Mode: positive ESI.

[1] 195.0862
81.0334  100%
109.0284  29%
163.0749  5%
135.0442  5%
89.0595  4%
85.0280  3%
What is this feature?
Likely formula C7H14O6 ([M+H]+, ion C7H15O6+). Estimated probability 0.95. Observed at 14.0 min.
Ranked candidates for C7H14O6 [M+H]+: Quebrachitol, COC1C(O)C(O)C(O)C(O)C1O 0.20 | not listed 0.80
Peak formulas, by exact mass: 109.0284 C6H5O2+ | 81.0334 C5H5O+

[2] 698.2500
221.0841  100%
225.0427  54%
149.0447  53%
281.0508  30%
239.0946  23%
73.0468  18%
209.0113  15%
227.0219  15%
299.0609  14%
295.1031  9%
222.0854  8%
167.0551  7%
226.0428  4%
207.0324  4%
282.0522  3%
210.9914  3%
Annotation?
Unknown. Observed at 13.8 min.

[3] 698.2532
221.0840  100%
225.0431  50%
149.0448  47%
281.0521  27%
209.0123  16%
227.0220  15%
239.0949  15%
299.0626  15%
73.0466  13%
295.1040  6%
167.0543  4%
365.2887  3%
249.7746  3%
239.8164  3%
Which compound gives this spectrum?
Unassigned. Observed at 14.3 min.

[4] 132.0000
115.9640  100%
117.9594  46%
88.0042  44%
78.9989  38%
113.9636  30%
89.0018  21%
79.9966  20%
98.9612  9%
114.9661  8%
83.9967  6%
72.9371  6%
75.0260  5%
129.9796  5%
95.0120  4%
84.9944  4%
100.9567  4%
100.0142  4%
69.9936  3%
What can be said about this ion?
No annotation. Observed at 14.4 min.

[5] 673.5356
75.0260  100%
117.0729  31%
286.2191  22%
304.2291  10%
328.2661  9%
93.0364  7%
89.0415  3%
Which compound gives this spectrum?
No annotation. Observed at 14.0 min.

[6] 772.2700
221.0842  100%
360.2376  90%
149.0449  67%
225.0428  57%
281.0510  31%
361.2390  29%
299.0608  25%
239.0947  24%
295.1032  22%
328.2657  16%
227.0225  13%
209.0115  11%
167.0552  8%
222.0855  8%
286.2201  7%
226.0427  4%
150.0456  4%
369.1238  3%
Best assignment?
Unknown. Observed at 13.3 min.

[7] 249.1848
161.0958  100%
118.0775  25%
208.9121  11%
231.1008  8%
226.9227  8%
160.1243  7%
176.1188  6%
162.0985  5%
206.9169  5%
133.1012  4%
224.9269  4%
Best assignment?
Likely formula C16H24O2 ([M+H]+, ion C16H25O2+). Likely class: Organooxygen compounds. Estimated probability 0.90. Observed at 14.6 min.
Peak formulas, by exact mass: 161.0958 C11H13O+ | 133.1012 C10H13+

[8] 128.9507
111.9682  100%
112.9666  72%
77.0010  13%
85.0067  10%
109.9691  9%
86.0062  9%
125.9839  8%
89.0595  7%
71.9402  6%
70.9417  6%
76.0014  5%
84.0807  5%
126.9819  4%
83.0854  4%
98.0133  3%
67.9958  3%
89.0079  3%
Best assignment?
No annotation. Observed at 14.4 min.

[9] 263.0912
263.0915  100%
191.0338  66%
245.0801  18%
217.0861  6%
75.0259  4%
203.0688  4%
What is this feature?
Likely formula C14H14O5 ([M+H]+, ion C14H15O5+). Estimated probability 0.99. Observed at 14.9 min.
Ranked candidates for C14H14O5 [M+H]+: Khellactone, CC1(C)Oc2ccc3ccc(=O)oc3c2C(O)C1O 0.26 | Rutaretin, CC(C)(O)C1Cc2cc3ccc(=O)oc3c(O)c2O1 0.11 | CC1(C)Oc2ccc3c(=O)ccoc3c2C(O)C1O 0.09 | Smyrindiol, CC(C)(O)C1Oc2cc3oc(=O)ccc3cc2C1O 0.05 | CC1(C)Oc2cc3oc(=O)ccc3cc2C(O)C1O 0.03 | not listed 0.46
Peak formulas, by exact mass: 263.0915 C14H15O5+ (precursor) | 245.0801 C14H13O4+ | 217.0861 C13H13O3+ | 203.0688 C12H11O3+ | 191.0338 C10H7O4+

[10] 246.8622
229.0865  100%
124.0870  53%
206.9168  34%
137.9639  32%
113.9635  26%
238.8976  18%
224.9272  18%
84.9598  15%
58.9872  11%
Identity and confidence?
Not annotated. Observed at 14.6 min.

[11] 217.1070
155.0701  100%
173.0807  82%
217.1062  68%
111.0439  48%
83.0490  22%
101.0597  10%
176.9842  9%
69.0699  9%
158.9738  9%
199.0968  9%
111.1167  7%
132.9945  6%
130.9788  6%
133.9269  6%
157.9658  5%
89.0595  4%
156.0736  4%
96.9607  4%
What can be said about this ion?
Composition C10H17O5+; not identified further. Estimated probability 0.99. Observed at 14.8 min.
Peak formulas, by exact mass: 217.1062 C10H17O5+ (precursor) | 199.0968 C10H15O4+ | 173.0807 C8H13O4+ | 155.0701 C8H11O3+ | 111.1167 C8H15+ | 111.0439 C6H7O2+ | 101.0597 C5H9O2+ | 89.0595 C4H9O2+ | 83.0490 C5H7O+ | 69.0699 C5H9+

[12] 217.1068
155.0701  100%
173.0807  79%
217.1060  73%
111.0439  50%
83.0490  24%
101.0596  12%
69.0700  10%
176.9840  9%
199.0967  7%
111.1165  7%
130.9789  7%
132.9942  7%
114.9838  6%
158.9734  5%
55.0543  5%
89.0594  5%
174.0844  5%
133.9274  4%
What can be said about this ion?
Composition C10H17O5+; not identified further. Estimated probability 0.99. Observed at 14.6 min.
Peak formulas, by exact mass: 217.1060 C10H17O5+ (precursor) | 199.0967 C10H15O4+ | 173.0807 C8H13O4+ | 155.0701 C8H11O3+ | 111.1165 C8H15+ | 111.0439 C6H7O2+ | 101.0596 C5H9O2+ | 89.0594 C4H9O2+ | 83.0490 C5H7O+ | 69.0700 C5H9+ | 55.0543 C4H7+

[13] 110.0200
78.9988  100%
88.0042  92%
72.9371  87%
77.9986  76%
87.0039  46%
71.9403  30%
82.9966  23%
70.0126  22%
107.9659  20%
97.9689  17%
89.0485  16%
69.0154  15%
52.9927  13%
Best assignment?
No annotation. Observed at 14.3 min.

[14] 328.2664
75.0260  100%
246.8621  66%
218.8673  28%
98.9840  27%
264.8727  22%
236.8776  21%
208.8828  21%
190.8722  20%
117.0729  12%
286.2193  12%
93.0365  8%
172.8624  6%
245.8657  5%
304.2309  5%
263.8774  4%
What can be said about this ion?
Unassigned. Observed at 14.4 min.

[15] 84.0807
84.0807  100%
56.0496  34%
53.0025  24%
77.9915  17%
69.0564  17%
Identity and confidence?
Likely formula C5H9N ([M+H]+, ion C5H10N+). Estimated probability 0.98. Observed at 14.4 min.
Ranked candidates for C5H9N [M+H]+: Pentanenitrile, CCCCC#N 0.38 | 1-methyl-1-azaspiro[2.2]pentane, CN1CC12CC2 0.10 | 2-ethylcyclopropan-1-imine, CCC1CC1=N 0.09 | not listed 0.43
Peak formulas, by exact mass: 84.0807 C5H10N+ (precursor) | 56.0496 C3H6N+

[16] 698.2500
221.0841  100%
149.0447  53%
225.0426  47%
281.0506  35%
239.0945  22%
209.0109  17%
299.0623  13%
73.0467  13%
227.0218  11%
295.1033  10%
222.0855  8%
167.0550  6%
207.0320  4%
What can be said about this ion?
Unknown. Observed at 13.4 min.

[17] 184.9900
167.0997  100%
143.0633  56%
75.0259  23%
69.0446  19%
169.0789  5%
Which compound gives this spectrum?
No annotation. Observed at 13.4 min.

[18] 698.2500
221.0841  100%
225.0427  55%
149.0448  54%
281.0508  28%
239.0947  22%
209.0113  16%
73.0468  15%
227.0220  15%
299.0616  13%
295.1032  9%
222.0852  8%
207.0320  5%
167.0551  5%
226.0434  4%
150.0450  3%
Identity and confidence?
Unassigned. Observed at 13.6 min.

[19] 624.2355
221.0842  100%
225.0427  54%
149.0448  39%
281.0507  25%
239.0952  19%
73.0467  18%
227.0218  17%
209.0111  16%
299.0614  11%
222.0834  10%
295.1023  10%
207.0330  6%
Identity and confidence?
Unassigned. Observed at 14.3 min.

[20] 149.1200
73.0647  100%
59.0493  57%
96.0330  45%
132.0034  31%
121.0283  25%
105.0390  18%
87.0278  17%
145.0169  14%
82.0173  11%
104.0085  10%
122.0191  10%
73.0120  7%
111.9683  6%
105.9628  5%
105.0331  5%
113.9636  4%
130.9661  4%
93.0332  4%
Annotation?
No confident match or formula. Observed at 14.5 min.

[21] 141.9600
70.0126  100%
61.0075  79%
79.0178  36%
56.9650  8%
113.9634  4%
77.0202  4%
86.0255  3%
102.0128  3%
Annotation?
Unknown. Observed at 14.6 min.

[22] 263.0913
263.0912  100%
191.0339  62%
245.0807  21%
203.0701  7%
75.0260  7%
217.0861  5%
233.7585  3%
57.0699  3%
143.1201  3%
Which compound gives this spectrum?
Likely formula C14H14O5 ([M+H]+, ion C14H15O5+). Estimated probability 0.98. Observed at 14.7 min.
Ranked candidates for C14H14O5 [M+H]+: Khellactone, CC1(C)Oc2ccc3ccc(=O)oc3c2C(O)C1O 0.26 | Rutaretin, CC(C)(O)C1Cc2cc3ccc(=O)oc3c(O)c2O1 0.11 | CC1(C)Oc2ccc3c(=O)ccoc3c2C(O)C1O 0.09 | Smyrindiol, CC(C)(O)C1Oc2cc3oc(=O)ccc3cc2C1O 0.05 | CC1(C)Oc2cc3oc(=O)ccc3cc2C(O)C1O 0.03 | not listed 0.46
Peak formulas, by exact mass: 263.0912 C14H15O5+ (precursor) | 245.0807 C14H13O4+ | 217.0861 C13H13O3+ | 203.0701 C12H11O3+ | 191.0339 C10H7O4+ | 57.0699 C4H9+

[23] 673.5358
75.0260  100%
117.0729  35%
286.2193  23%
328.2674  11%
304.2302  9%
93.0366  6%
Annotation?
Unknown. Observed at 13.3 min.

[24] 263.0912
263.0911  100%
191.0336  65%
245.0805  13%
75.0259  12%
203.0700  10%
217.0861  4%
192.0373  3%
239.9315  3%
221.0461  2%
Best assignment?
Likely formula C14H14O5 ([M+H]+, ion C14H15O5+). Estimated probability 0.97. Observed at 14.5 min.
Ranked candidates for C14H14O5 [M+H]+: Khellactone, CC1(C)Oc2ccc3ccc(=O)oc3c2C(O)C1O 0.26 | Rutaretin, CC(C)(O)C1Cc2cc3ccc(=O)oc3c(O)c2O1 0.11 | CC1(C)Oc2ccc3c(=O)ccoc3c2C(O)C1O 0.09 | Smyrindiol, CC(C)(O)C1Oc2cc3oc(=O)ccc3cc2C1O 0.05 | CC1(C)Oc2cc3oc(=O)ccc3cc2C(O)C1O 0.03 | not listed 0.46
Peak formulas, by exact mass: 263.0911 C14H15O5+ (precursor) | 245.0805 C14H13O4+ | 217.0861 C13H13O3+ | 203.0700 C12H11O3+ | 191.0336 C10H7O4+

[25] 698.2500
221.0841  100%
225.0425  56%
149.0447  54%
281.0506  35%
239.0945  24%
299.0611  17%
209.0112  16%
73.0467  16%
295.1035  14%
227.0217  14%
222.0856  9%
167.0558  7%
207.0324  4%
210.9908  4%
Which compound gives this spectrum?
Unassigned. Observed at 13.9 min.

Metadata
Organisms in the study include: Bacteria, Fungi
MS platform: Q Exactive Plus
Sample: method: reverse phase LC-MS/MS, Q Exactive Plus; extract: 50% methanol soak; material: wood shavings extract
Title: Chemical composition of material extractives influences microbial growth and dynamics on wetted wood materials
Tags: metabolomics, built environment, wood
Accession: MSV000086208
